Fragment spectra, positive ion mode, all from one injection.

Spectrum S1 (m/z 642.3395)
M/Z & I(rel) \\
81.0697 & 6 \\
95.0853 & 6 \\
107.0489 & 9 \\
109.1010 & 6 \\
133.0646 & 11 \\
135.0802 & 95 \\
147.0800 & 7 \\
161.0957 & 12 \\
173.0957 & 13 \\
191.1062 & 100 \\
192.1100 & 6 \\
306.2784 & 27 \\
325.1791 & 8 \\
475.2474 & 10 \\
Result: Composition C39H48NO7+; not identified further. Likely class: Benzene and substituted derivatives. Confidence 0.97. Eluted at 456 s.
Fragment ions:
  81.0697 C6H9+
  95.0853 C7H11+
  107.0489 C7H7O+
  109.1010 C8H13+
  133.0646 C9H9O+
  135.0802 C9H11O+
  147.0800 C10H11O+
  161.0957 C11H13O+
  173.0957 C12H13O+
  191.1062 C12H15O2+
  306.2784 C20H36NO+
  325.1791 C21H25O3+
  475.2474 C30H35O5+ loss of C9H13NO2

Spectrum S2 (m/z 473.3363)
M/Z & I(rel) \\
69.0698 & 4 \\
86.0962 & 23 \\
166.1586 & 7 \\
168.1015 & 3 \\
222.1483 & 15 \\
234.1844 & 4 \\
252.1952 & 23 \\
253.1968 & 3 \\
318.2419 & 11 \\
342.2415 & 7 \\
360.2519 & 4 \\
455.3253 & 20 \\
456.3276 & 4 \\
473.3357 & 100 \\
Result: Composition C28H45N2O4+; not identified further. Confidence 1.00. Eluted at 462 s.
Fragment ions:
  69.0698 C5H9+
  86.0962 C5H12N+
  166.1586 C11H20N+
  168.1015 C9H14NO2+
  222.1483 C13H20NO2+
  234.1844 C15H24NO+
  252.1952 C15H26NO2+
  318.2419 C20H32NO2+ loss of C8H13NO2
  342.2415 C22H32NO2+ loss of C6H13NO2
  360.2519 C22H34NO3+ loss of C6H11NO
  455.3253 C28H43N2O3+ loss of H2O
  473.3357 C28H45N2O4+ (precursor)

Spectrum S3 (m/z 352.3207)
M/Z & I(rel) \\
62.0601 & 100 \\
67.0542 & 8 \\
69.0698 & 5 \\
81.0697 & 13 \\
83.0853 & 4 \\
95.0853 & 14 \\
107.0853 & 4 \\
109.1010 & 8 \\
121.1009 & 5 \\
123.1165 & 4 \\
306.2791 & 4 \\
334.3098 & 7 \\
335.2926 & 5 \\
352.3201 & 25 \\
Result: NAE 20:2, C22H41NO2, [M+H]+; N-acylethanolamine by its class-specific fragments. Double-bond position and branching are not determined. Eluted at 470 s.
Fragment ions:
  62.0601 C2H8NO+
  67.0542 C5H7+
  69.0698 C5H9+
  81.0697 C6H9+
  83.0853 C6H11+
  95.0853 C7H11+
  109.1010 C8H13+
  123.1165 C9H15+
  334.3098 C22H40NO+ loss of H2O
  335.2926 C22H39O2+ loss of NH3
  352.3201 C22H42NO2+ (precursor)

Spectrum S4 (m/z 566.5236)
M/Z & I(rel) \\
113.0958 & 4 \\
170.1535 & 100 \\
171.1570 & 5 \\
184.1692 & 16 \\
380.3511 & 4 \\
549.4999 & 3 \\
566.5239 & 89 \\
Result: C34H68N3O3+; most likely C34H67N3O3 as [M+H]+. No structure assigned. Likely class: Fatty Acyls. Confidence 0.86. Eluted at 470 s.
Fragment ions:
  113.0958 C7H13O+
  170.1535 C10H20NO+
  184.1692 C11H22NO+
  380.3511 C24H46NO2+ loss of C10H22N2O
  566.5239 C34H68N3O3+ (precursor)

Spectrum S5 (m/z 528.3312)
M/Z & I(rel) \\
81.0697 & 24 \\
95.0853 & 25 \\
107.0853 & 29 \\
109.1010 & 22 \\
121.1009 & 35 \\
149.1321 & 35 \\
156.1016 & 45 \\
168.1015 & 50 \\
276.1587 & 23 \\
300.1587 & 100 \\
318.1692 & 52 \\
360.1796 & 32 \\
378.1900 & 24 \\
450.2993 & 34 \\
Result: The ion is best explained as C31H46NO6+. Eluted at 477 s.
Fragment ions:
  81.0697 C6H9+
  95.0853 C7H11+
  107.0853 C8H11+
  109.1010 C8H13+
  149.1321 C11H17+
  156.1016 C8H14NO2+
  168.1015 C9H14NO2+
  276.1587 C16H22NO3+
  300.1587 C18H22NO3+
  318.1692 C18H24NO4+
  360.1796 C20H26NO5+ loss of C11H20O
  378.1900 C20H28NO6+ loss of C11H18
  450.2993 C29H40NO3+ loss of C2H6O3

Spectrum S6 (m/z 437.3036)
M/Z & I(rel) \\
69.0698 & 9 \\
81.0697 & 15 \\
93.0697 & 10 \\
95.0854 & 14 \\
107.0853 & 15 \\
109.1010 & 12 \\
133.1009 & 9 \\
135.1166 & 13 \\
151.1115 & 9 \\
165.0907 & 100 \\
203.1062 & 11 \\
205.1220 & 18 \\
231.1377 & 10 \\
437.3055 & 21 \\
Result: Composition C29H41O3+; not identified further. Confidence 0.99. Eluted at 479 s.
Fragment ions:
  69.0698 C5H9+
  81.0697 C6H9+
  93.0697 C7H9+
  95.0854 C7H11+
  107.0853 C8H11+
  109.1010 C8H13+
  133.1009 C10H13+
  135.1166 C10H15+
  151.1115 C10H15O+
  165.0907 C10H13O2+
  203.1062 C13H15O2+
  205.1220 C13H17O2+
  231.1377 C15H19O2+
  437.3055 C29H41O3+ (precursor)

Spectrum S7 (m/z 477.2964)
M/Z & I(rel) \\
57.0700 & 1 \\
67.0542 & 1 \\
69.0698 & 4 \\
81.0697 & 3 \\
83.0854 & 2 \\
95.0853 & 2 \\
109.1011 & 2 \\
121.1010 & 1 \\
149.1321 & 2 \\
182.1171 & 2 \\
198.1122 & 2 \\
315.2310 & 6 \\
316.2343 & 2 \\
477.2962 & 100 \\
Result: Composition C29H42NaO4+; not identified further. Another ion of the same compound would help confirm this. Confidence 0.96. Eluted at 483 s.
Fragment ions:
  57.0700 C4H9+
  67.0542 C5H7+
  69.0698 C5H9+
  81.0697 C6H9+
  83.0854 C6H11+
  95.0853 C7H11+
  109.1011 C8H13+
  149.1321 C11H17+
  315.2310 C21H31O2+ loss of C8H11NaO2
  477.2962 C29H42NaO4+ (precursor)

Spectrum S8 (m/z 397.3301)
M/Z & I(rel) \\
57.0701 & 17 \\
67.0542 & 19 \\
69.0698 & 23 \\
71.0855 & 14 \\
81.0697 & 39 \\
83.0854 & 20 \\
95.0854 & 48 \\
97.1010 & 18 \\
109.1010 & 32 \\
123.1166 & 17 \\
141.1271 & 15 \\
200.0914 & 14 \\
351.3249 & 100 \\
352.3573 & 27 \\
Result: Best ion formula, uncertain: C24H45O4+. Confidence 0.81. Eluted at 488 s.
Fragment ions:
  57.0701 C4H9+
  67.0542 C5H7+
  69.0698 C5H9+
  71.0855 C5H11+
  81.0697 C6H9+
  83.0854 C6H11+
  95.0854 C7H11+
  97.1010 C7H13+
  109.1010 C8H13+
  123.1166 C9H15+
  141.1271 C9H17O+
  351.3249 C23H43O2+ loss of CH2O2

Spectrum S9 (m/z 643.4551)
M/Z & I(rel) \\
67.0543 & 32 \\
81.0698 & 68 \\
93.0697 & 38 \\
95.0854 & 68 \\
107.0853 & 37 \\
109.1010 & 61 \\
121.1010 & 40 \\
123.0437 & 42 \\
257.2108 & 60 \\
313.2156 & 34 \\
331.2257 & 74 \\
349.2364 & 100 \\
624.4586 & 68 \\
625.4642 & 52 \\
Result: Composition C39H63O7+; not identified further. Confidence 0.98. Eluted at 490 s.
Fragment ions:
  67.0543 C5H7+
  81.0698 C6H9+
  93.0697 C7H9+
  95.0854 C7H11+
  107.0853 C8H11+
  109.1010 C8H13+
  123.0437 C7H7O2+
  257.2108 C15H29O3+
  313.2156 C21H29O2+
  331.2257 C21H31O3+
  349.2364 C21H33O4+

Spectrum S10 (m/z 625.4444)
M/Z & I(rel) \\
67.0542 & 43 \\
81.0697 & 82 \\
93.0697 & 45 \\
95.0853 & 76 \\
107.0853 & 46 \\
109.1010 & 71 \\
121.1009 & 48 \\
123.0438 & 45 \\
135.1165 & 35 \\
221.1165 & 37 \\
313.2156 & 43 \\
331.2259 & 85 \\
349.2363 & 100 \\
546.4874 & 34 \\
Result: Best ion formula, uncertain: C39H61O6+. Confidence 0.88. Eluted at 492 s.
Fragment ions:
  67.0542 C5H7+
  81.0697 C6H9+
  93.0697 C7H9+
  95.0853 C7H11+
  107.0853 C8H11+
  109.1010 C8H13+
  123.0438 C7H7O2+
  135.1165 C10H15+
  221.1165 C13H17O3+
  313.2156 C21H29O2+
  331.2259 C21H31O3+
  349.2363 C21H33O4+

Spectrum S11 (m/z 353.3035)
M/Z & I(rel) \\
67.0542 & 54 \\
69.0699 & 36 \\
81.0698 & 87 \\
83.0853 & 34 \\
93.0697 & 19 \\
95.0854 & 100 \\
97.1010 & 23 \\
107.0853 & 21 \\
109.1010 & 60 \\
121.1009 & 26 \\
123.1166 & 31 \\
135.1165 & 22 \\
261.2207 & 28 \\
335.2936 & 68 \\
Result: Level 3: related to FA 18:2;O, with +C4H8 (+56.0626 Da). (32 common, 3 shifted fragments) Formula C22H40O3, [M+H]+. Probably C4H8 more (longer chain); the site is not known. The scaffold is a hypothesis. Eluted at 494 s.
Fragment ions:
  67.0542 C5H7+
  69.0699 C5H9+
  81.0698 C6H9+
  83.0853 C6H11+
  93.0697 C7H9+
  95.0854 C7H11+
  97.1010 C7H13+
  107.0853 C8H11+
  109.1010 C8H13+
  123.1166 C9H15+
  135.1165 C10H15+
  335.2936 C22H39O2+ loss of H2O

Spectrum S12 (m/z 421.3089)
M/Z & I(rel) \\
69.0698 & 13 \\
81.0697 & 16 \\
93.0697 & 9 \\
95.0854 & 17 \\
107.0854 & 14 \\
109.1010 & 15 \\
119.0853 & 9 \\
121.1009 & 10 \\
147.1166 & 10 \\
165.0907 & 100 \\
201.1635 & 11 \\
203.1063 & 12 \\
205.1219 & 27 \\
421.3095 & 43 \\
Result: Best ion formula, uncertain: C29H41O2+. Confidence 0.76. Eluted at 505 s.
Fragment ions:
  69.0698 C5H9+
  81.0697 C6H9+
  93.0697 C7H9+
  95.0854 C7H11+
  107.0854 C8H11+
  109.1010 C8H13+
  119.0853 C9H11+
  147.1166 C11H15+
  165.0907 C10H13O2+
  201.1635 C15H21+
  203.1063 C13H15O2+
  205.1219 C13H17O2+
  421.3095 C29H41O2+ (precursor)

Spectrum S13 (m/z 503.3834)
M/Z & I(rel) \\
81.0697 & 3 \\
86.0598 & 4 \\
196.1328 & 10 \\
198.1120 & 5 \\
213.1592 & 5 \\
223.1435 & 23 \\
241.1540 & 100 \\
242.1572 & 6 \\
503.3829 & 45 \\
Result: Ion C30H51N2O4+; neutral C30H50N2O4, RDBE 7; structure open. Eluted at 515 s.
Fragment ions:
  196.1328 C11H18NO2+
  198.1120 C10H16NO3+
  213.1592 C11H21N2O2+
  223.1435 C12H19N2O2+
  241.1540 C12H21N2O3+
  503.3829 C30H51N2O4+ (precursor)

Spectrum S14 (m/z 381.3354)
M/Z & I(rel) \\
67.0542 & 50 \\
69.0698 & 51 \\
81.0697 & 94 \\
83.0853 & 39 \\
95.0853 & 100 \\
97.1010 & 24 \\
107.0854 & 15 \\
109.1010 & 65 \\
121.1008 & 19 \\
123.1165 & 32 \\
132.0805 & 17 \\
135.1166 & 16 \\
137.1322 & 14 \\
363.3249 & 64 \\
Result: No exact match. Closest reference: FA 18:1;O2 ([M+H-H2O]+ 297.2424), shifted by +84.0939 (+C6H12). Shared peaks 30, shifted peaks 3. That gives C24H45O3+. Probably C6H12 more (longer chain); the site is not known. The link is tentative. Eluted at 526 s.
Fragment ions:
  67.0542 C5H7+
  69.0698 C5H9+
  81.0697 C6H9+
  83.0853 C6H11+
  95.0853 C7H11+
  97.1010 C7H13+
  107.0854 C8H11+
  109.1010 C8H13+
  123.1165 C9H15+
  135.1166 C10H15+
  137.1322 C10H17+
  363.3249 C24H43O2+ loss of H2O

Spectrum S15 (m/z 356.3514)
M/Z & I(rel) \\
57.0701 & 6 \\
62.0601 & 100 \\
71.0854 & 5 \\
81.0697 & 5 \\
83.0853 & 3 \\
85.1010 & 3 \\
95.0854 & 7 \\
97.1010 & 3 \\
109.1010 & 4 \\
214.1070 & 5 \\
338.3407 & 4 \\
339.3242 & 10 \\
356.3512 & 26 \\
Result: Lipid: NAE 20:0 (C22H45NO2, [M+H]+). Branching and the place of the chain on the backbone are not determined. Eluted at 533 s.
Fragment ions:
  57.0701 C4H9+
  62.0601 C2H8NO+
  71.0854 C5H11+
  81.0697 C6H9+
  95.0854 C7H11+
  109.1010 C8H13+
  338.3407 C22H44NO+ loss of H2O
  339.3242 C22H43O2+ loss of NH3
  356.3512 C22H46NO2+ (precursor)

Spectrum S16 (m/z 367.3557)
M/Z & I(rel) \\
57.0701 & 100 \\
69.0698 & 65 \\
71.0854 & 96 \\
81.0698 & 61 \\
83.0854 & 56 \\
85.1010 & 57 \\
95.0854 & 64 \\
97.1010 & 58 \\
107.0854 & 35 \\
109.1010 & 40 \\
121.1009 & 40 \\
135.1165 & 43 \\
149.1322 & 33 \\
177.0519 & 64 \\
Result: Composition C24H47O2+; not identified further. Likely class: Fatty Acyls. Confidence 1.00. Eluted at 536 s.
Fragment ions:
  57.0701 C4H9+
  69.0698 C5H9+
  71.0854 C5H11+
  81.0698 C6H9+
  83.0854 C6H11+
  85.1010 C6H13+
  95.0854 C7H11+
  97.1010 C7H13+
  107.0854 C8H11+
  109.1010 C8H13+
  135.1165 C10H15+
  149.1322 C11H17+

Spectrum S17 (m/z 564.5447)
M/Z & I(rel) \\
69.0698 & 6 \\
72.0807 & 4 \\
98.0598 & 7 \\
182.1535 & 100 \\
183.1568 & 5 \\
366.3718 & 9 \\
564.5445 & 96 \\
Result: Best ion formula, uncertain: C35H70N3O2+. Another ion of the same compound would help confirm this. Confidence 0.72. Eluted at 538 s.
Fragment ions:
  69.0698 C5H9+
  98.0598 C5H8NO+
  182.1535 C11H20NO+
  366.3718 C24H48NO+ loss of C11H22N2O
  564.5445 C35H70N3O2+ (precursor)

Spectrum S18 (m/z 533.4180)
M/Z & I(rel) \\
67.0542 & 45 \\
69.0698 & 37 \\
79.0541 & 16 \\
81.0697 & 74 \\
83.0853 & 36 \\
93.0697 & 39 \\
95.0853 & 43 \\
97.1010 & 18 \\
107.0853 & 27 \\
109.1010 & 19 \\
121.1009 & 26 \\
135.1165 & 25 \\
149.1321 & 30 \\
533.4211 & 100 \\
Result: Composition C33H57O5+; not identified further. Likely class: Glycerolipids. Confidence 0.95. Eluted at 543 s.
Fragment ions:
  67.0542 C5H7+
  69.0698 C5H9+
  79.0541 C6H7+
  81.0697 C6H9+
  83.0853 C6H11+
  93.0697 C7H9+
  95.0853 C7H11+
  97.1010 C7H13+
  107.0853 C8H11+
  109.1010 C8H13+
  135.1165 C10H15+
  149.1321 C11H17+
  533.4211 C33H57O5+ (precursor)

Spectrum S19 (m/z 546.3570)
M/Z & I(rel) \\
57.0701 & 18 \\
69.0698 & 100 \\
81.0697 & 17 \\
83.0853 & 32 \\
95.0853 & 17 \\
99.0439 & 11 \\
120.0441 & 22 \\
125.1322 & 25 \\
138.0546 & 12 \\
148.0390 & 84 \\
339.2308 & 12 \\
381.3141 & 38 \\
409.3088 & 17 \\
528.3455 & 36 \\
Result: The ion is best explained as C35H48NO4+. Eluted at 545 s.
Fragment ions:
  57.0701 C4H9+
  69.0698 C5H9+
  81.0697 C6H9+
  83.0853 C6H11+
  95.0853 C7H11+
  99.0439 C5H7O2+
  120.0441 C7H6NO+
  125.1322 C9H17+
  138.0546 C7H8NO2+
  148.0390 C8H6NO2+
  339.2308 C23H31O2+
  381.3141 C27H41O+ loss of C8H7NO3
  409.3088 C28H41O2+ loss of C7H7NO2
  528.3455 C35H46NO3+ loss of H2O

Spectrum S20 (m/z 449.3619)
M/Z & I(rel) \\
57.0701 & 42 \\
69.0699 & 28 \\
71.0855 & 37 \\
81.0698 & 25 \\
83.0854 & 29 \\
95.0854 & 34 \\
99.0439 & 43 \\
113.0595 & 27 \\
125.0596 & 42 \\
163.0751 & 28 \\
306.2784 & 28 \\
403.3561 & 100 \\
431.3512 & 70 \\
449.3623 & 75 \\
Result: Composition C28H49O4+; not identified further. Confidence 0.94. Eluted at 557 s.
Fragment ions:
  57.0701 C4H9+
  69.0699 C5H9+
  71.0855 C5H11+
  81.0698 C6H9+
  83.0854 C6H11+
  95.0854 C7H11+
  99.0439 C5H7O2+
  113.0595 C6H9O2+
  125.0596 C7H9O2+
  163.0751 C10H11O2+
  403.3561 C27H47O2+ loss of CH2O2
  431.3512 C28H47O3+ loss of H2O
  449.3623 C28H49O4+ (precursor)

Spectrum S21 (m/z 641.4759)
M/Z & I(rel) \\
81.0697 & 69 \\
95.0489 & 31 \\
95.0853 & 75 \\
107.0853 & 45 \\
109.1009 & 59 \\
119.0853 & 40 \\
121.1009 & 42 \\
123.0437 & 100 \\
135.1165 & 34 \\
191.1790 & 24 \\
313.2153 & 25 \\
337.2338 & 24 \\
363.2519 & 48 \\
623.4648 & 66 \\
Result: Composition C40H65O6+; not identified further. Confidence 0.99. Eluted at 558 s.
Fragment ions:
  81.0697 C6H9+
  95.0489 C6H7O+
  95.0853 C7H11+
  107.0853 C8H11+
  109.1009 C8H13+
  119.0853 C9H11+
  123.0437 C7H7O2+
  135.1165 C10H15+
  191.1790 C14H23+
  313.2153 C21H29O2+
  363.2519 C22H35O4+
  623.4648 C40H63O5+ loss of H2O

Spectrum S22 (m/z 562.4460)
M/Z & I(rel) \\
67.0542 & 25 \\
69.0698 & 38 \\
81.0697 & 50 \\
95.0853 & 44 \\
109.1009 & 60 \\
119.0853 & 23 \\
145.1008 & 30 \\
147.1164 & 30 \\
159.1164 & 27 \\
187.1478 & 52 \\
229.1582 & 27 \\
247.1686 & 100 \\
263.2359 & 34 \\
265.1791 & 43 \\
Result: C34H60NO5+; most likely C34H56O5 as [M+NH4]+. No structure assigned. Confidence 0.99. Eluted at 572 s.
Fragment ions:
  67.0542 C5H7+
  69.0698 C5H9+
  81.0697 C6H9+
  95.0853 C7H11+
  109.1009 C8H13+
  119.0853 C9H11+
  145.1008 C11H13+
  147.1164 C11H15+
  159.1164 C12H15+
  187.1478 C14H19+
  229.1582 C16H21O+
  247.1686 C16H23O2+
  263.2359 C18H31O+
  265.1791 C16H25O3+

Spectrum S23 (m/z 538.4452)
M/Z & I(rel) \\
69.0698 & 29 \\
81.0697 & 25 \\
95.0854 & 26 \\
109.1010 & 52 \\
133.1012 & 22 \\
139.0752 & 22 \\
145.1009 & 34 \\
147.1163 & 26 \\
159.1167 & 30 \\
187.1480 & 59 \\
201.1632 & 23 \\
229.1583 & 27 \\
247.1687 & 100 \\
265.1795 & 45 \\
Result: Composition C32H60NO5+; not identified further. Confidence 0.99. Eluted at 589 s.
Fragment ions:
  69.0698 C5H9+
  81.0697 C6H9+
  95.0854 C7H11+
  109.1010 C8H13+
  133.1012 C10H13+
  139.0752 C8H11O2+
  145.1009 C11H13+
  147.1163 C11H15+
  159.1167 C12H15+
  187.1480 C14H19+
  201.1632 C15H21+
  229.1583 C16H21O+
  247.1687 C16H23O2+
  265.1795 C16H25O3+

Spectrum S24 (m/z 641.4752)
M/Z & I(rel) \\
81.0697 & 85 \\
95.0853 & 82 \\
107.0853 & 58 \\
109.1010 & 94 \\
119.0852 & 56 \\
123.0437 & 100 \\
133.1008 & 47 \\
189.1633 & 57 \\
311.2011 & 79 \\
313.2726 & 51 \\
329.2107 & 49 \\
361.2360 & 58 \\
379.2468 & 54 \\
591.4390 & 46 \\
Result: Best ion formula, uncertain: C40H65O6+. Confidence 0.81. Eluted at 592 s.
Fragment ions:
  81.0697 C6H9+
  95.0853 C7H11+
  107.0853 C8H11+
  109.1010 C8H13+
  119.0852 C9H11+
  123.0437 C7H7O2+
  133.1008 C10H13+
  189.1633 C14H21+
  313.2726 C19H37O3+
  329.2107 C21H29O3+
  361.2360 C22H33O4+
  379.2468 C22H35O5+
  591.4390 C39H59O4+ loss of CH6O2

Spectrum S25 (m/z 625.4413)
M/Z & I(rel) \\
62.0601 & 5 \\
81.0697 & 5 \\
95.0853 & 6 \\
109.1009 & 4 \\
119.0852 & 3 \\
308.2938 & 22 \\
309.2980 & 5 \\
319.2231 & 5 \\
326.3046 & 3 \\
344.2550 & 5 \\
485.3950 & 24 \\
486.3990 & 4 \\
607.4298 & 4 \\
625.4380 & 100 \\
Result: Formula C34H60N2O8 ([M+H]+), rings plus double bonds: 6. No structure assigned. Eluted at 596 s.
Fragment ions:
  62.0601 C2H8NO+
  81.0697 C6H9+
  95.0853 C7H11+
  109.1009 C8H13+
  119.0852 C9H11+
  308.2938 C20H38NO+
  319.2231 C15H31N2O5+
  326.3046 C20H40NO2+
  485.3950 C27H53N2O5+ loss of C7H8O3
  607.4298 C34H59N2O7+ loss of H2O
  625.4380 C34H61N2O8+ (precursor)

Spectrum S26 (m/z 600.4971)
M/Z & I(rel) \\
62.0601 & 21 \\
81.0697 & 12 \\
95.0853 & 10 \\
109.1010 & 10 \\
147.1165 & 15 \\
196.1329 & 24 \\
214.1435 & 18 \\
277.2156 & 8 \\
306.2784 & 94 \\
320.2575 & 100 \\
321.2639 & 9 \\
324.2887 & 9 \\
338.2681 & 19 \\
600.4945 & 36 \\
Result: Formula only (level 4): ion C38H66NO4+; adduct uncertain. Eluted at 596 s.
Fragment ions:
  81.0697 C6H9+
  95.0853 C7H11+
  109.1010 C8H13+
  147.1165 C11H15+
  196.1329 C11H18NO2+
  214.1435 C11H20NO3+
  277.2156 C18H29O2+
  306.2784 C20H36NO+
  320.2575 C20H34NO2+
  324.2887 C20H38NO2+
  338.2681 C20H36NO3+
  600.4945 C38H66NO4+ (precursor)

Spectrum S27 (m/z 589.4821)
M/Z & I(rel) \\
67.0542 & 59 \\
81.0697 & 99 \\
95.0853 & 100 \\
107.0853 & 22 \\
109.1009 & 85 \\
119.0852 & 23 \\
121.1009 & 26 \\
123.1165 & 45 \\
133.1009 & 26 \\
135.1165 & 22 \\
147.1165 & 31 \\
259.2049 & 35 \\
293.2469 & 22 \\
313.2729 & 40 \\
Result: Ion C37H65O5+; neutral C37H64O5, RDBE 6; structure open. Eluted at 597 s.
Fragment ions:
  67.0542 C5H7+
  81.0697 C6H9+
  95.0853 C7H11+
  107.0853 C8H11+
  109.1009 C8H13+
  119.0852 C9H11+
  123.1165 C9H15+
  133.1009 C10H13+
  135.1165 C10H15+
  147.1165 C11H15+
  259.2049 C18H27O+
  293.2469 C19H33O2+
  313.2729 C19H37O3+

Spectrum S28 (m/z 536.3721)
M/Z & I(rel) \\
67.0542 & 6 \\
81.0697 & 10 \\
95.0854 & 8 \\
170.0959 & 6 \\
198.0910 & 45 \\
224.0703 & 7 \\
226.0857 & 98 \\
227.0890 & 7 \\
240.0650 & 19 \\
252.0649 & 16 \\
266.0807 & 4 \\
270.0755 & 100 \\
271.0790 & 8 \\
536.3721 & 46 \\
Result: Best ion formula, uncertain: C34H50NO4+. Confidence 0.81. Eluted at 603 s.
Fragment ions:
  67.0542 C5H7+
  81.0697 C6H9+
  95.0854 C7H11+
  170.0959 C12H12N+
  198.0910 C13H12NO+
  224.0703 C14H10NO2+
  226.0857 C14H12NO2+
  240.0650 C14H10NO3+
  252.0649 C15H10NO3+
  266.0807 C16H12NO3+
  270.0755 C15H12NO4+
  536.3721 C34H50NO4+ (precursor)

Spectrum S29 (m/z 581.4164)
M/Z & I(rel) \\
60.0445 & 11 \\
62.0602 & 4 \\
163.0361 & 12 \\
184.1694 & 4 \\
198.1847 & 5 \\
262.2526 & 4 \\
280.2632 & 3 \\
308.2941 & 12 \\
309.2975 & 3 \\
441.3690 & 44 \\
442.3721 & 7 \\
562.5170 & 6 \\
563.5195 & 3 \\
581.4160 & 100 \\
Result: Composition C35H58NaO5+; not identified further. Another ion of the same compound would help confirm this. Confidence 0.96. Eluted at 617 s.
Fragment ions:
  163.0361 C7H8NaO3+
  441.3690 C28H50NaO2+ loss of C7H8O3
  581.4160 C35H58NaO5+ (precursor)

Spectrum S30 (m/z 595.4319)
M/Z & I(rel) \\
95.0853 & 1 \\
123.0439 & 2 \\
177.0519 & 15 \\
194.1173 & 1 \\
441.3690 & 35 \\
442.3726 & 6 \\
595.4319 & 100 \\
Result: Composition C36H60NaO5+; not identified further. Another ion of the same compound would help confirm this. Confidence 0.92. Eluted at 627 s.
Fragment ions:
  123.0439 C7H7O2+
  177.0519 C8H10NaO3+
  441.3690 C28H50NaO2+ loss of C8H10O3
  595.4319 C36H60NaO5+ (precursor)

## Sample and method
Species: Alternaria
Acquired on: Q Exactive
Sample: material: fungal culture extract; extract: ethyl acetate; time: 3 weeks; method: C18 reverse phase, positive ESI, Q Exactive
Dataset: Chemical and Genetic Fungal Diversity
Accession: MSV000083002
